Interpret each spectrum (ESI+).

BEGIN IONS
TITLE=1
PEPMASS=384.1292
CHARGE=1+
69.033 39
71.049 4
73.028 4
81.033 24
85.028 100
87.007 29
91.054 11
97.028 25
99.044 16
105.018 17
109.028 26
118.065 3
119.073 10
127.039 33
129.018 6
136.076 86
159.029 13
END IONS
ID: Composition C17H22NO9+; not identified further. RT 319 s.
Fragment ions: 69.033: C4H5O+ | 71.049: C4H7O+ | 73.028: C3H5O2+ | 81.033: C5H5O+ | 85.028: C4H5O2+ | 87.007: C3H3O3+ | 91.054: C7H7+ | 97.028: C5H5O2+ | 99.044: C5H7O2+ | 105.018: C3H5O4+ | 109.028: C6H5O2+ | 127.039: C6H7O3+ | 129.018: C5H5O4+ | 136.076: C8H10NO+ | 159.029: C6H7O5+

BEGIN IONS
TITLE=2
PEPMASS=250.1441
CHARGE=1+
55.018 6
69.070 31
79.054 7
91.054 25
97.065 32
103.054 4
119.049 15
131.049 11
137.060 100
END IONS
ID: Composition C14H20NO3+; not identified further. RT 319 s.
Fragment ions: 55.018: C3H3O+ | 69.070: C5H9+ | 79.054: C6H7+ | 91.054: C7H7+ | 97.065: C6H9O+ | 103.054: C8H7+ | 119.049: C8H7O+ | 131.049: C9H7O+ | 137.060: C8H9O2+

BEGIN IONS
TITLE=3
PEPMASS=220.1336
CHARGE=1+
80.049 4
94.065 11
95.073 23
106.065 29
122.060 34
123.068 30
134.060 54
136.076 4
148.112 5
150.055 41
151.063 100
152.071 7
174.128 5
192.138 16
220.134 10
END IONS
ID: Likely formula C13H17NO2 ([M+H]+, ion C13H18NO2+). RT 321 s.
Fragment ions: 80.049: C5H6N+ | 94.065: C6H8N+ | 106.065: C7H8N+ | 122.060: C7H8NO+ loss of C6H10O | 123.068: C7H9NO+• | 134.060: C8H8NO+ loss of C5H10O | 148.112: C10H14N+ loss of C3H4O2 | 150.055: C8H8NO2+ loss of C5H10 | 151.063: C8H9NO2+• | 152.071: C8H10NO2+ loss of C5H8 | 174.128: C12H16N+ loss of CH2O2 | 192.138: C12H18NO+ loss of CO | 220.134: precursor

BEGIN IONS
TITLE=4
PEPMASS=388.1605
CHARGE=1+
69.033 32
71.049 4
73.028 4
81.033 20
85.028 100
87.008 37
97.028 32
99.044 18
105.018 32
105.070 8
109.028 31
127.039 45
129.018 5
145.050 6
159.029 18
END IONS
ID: Likely formula C17H22O9 ([M+NH4]+, ion C17H26NO9+). Likely class: Organooxygen compounds. RT 322 s.
Fragment ions: 69.033: C4H5O+ | 71.049: C4H7O+ | 73.028: C3H5O2+ | 81.033: C5H5O+ | 85.028: C4H5O2+ | 87.008: C3H3O3+ | 97.028: C5H5O2+ | 99.044: C5H7O2+ | 105.018: C3H5O4+ | 105.070: C8H9+ | 109.028: C6H5O2+ | 127.039: C6H7O3+ | 129.018: C5H5O4+ | 145.050: C6H9O4+ | 159.029: C6H7O5+
Chance of each structure for C17H22O9 [M+NH4]+: O=C(O)CC(=O)OCC1OC(OCCc2ccccc2)C(O)C(O)C1O (in silico), p=15% | something else, p=85%

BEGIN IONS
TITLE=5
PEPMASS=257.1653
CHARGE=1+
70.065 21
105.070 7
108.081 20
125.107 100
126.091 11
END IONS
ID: Likely formula C16H20N2O ([M+H]+, ion C16H21N2O+). RT 326 s.
Fragment ions: 70.065: C4H8N+ | 105.070: C8H9+ | 108.081: C7H10N+ | 125.107: C7H13N2+ | 126.091: C7H12NO+

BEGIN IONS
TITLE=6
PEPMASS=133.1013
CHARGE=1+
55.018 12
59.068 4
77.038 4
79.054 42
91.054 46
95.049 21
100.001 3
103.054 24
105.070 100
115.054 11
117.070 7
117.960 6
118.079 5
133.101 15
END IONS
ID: Composition C10H13+; not identified further. Likely class: Benzene and substituted derivatives. RT 327 s.
Fragment ions: 77.038: C6H5+ loss of C4H8 | 79.054: C6H7+ loss of C4H6 | 91.054: C7H7+ loss of C3H6 | 103.054: C8H7+ loss of C2H6 | 105.070: C8H9+ loss of C2H4 | 117.070: C9H9+ loss of CH4 | 133.101: precursor

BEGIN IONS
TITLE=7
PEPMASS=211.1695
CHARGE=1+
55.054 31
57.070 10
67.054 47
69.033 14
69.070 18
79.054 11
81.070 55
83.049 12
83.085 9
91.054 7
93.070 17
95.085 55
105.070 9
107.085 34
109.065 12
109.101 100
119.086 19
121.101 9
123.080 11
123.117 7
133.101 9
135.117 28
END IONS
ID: Composition C13H23O2+; not identified further. RT 328 s.
Fragment ions: 55.054: C4H7+ | 57.070: C4H9+ | 67.054: C5H7+ | 69.033: C4H5O+ | 69.070: C5H9+ | 79.054: C6H7+ | 81.070: C6H9+ | 83.049: C5H7O+ | 83.085: C6H11+ | 91.054: C7H7+ | 93.070: C7H9+ | 95.085: C7H11+ | 105.070: C8H9+ | 107.085: C8H11+ | 109.065: C7H9O+ | 109.101: C8H13+ | 121.101: C9H13+ loss of C4H10O2 | 123.080: C8H11O+ loss of C5H12O | 123.117: C9H15+ loss of C4H8O2 | 133.101: C10H13+ loss of C3H10O2 | 135.117: C10H15+ loss of C3H8O2

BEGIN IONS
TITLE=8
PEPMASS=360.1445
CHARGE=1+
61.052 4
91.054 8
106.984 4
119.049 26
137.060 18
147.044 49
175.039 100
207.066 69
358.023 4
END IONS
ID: Composition C19H22NO6+; not identified further. Likely class: Cinnamic acids and derivatives. RT 332 s.
Fragment ions: 91.054: C7H7+ | 119.049: C8H7O+ | 137.060: C8H9O2+ | 147.044: C9H7O2+ | 175.039: C10H7O3+ | 207.066: C11H11O4+

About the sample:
Species: Piper
Mass spectrometer: Orbitrap ID-X
Preparation in this study: Leaf tissue extracted with ethanol/water (75:25); LC-HRMS on Orbitrap ID-X, dd-MS2 acquisition, 1 uL injection.
Material: leaf
Method: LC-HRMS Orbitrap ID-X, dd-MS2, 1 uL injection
Extract: ethanol/water 75:25
Study: Piper Plants LC-HRMS Screening
Tags: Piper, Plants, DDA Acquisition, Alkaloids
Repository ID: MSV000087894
